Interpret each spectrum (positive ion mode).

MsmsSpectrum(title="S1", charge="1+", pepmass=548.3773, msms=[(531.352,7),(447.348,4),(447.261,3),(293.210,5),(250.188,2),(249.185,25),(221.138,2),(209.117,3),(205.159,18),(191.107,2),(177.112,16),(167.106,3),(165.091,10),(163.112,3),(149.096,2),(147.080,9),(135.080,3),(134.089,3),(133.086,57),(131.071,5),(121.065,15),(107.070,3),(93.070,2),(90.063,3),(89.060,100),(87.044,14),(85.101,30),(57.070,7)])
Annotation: C28H54NO9+; most likely C28H50O9 as [M+NH4]+. No structure assigned. Eluted at 5.9 min.

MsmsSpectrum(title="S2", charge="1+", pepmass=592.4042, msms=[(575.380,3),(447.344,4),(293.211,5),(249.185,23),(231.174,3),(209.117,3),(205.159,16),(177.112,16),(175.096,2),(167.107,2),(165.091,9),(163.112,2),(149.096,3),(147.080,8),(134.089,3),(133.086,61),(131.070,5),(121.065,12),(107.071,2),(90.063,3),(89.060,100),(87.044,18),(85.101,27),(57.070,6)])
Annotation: Level 3: related to the [M+NH4]+ ion of Nonoxynol-9, CCCCCCCCCc1ccc(OCCOCCOCCOCCOCCOCCOCCOCCOCCO)cc1, with -C3H6 (-42.0470 Da). So [M+NH4]+ of C30H54O10. The formula is firmer than the structure. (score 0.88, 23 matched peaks). Eluted at 5.9 min.

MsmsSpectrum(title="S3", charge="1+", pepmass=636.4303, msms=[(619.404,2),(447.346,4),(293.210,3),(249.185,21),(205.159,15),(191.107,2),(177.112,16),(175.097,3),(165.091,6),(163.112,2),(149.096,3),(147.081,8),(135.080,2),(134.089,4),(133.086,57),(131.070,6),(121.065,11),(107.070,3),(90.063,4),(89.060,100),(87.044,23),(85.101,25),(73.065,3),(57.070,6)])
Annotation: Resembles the [M+NH4]+ spectrum of Nonoxynol-9 (CCCCCCCCCc1ccc(OCCOCCOCCOCCOCCOCCOCCOCCOCCO)cc1, m/z 634.4525); the precursor differs by +O -CH2. So [M+NH4]+ of C32H58O11. The scaffold is a hypothesis. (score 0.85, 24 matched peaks). Eluted at 5.9 min.

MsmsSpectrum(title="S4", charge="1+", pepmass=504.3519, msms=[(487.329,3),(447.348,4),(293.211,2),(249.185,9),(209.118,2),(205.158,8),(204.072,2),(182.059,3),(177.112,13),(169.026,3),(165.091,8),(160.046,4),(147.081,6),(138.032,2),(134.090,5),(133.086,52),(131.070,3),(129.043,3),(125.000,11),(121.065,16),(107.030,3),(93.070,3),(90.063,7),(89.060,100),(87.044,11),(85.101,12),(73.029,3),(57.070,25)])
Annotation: C26H50NO8+; most likely C26H46O8 as [M+NH4]+. No structure assigned. Class: Benzene and substituted derivatives. Eluted at 5.9 min.

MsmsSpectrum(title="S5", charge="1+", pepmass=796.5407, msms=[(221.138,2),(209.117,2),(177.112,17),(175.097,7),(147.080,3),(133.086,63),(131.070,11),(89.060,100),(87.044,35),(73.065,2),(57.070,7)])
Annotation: C40H78NO14+; most likely C40H74O14 as [M+NH4]+. No structure assigned. Eluted at 5.9 min.
Possible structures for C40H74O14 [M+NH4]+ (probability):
- Triton X-100.13, CC(C)(C)CC(C)(C)c1ccc(OCCOCCOCCOCCOCCOCCOCCOCCOCCOCCOCCOCCOCCO)cc1 (0.48)
- CCCCCCCCc1ccc(OCCOCCOCCOCCOCCOCCOCCOCCOCCOCCOCCOCCOCCO)cc1 (0.15)
- not listed (0.37)

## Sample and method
Organism or sample type: Homo sapiens
Acquired on: Q Exactive
Preparation in this study: Fecal samples (200 mg in 1 ml) extracted and analysed by C18 reversed-phase UHPLC on a Thermo Q Exactive in positive mode.
Run details: material: stool; method: C18 RP UHPLC positive, Q Exactive; treatment: stored in buffer
Title: Neurogerm Core buffer-stored samples.
Repository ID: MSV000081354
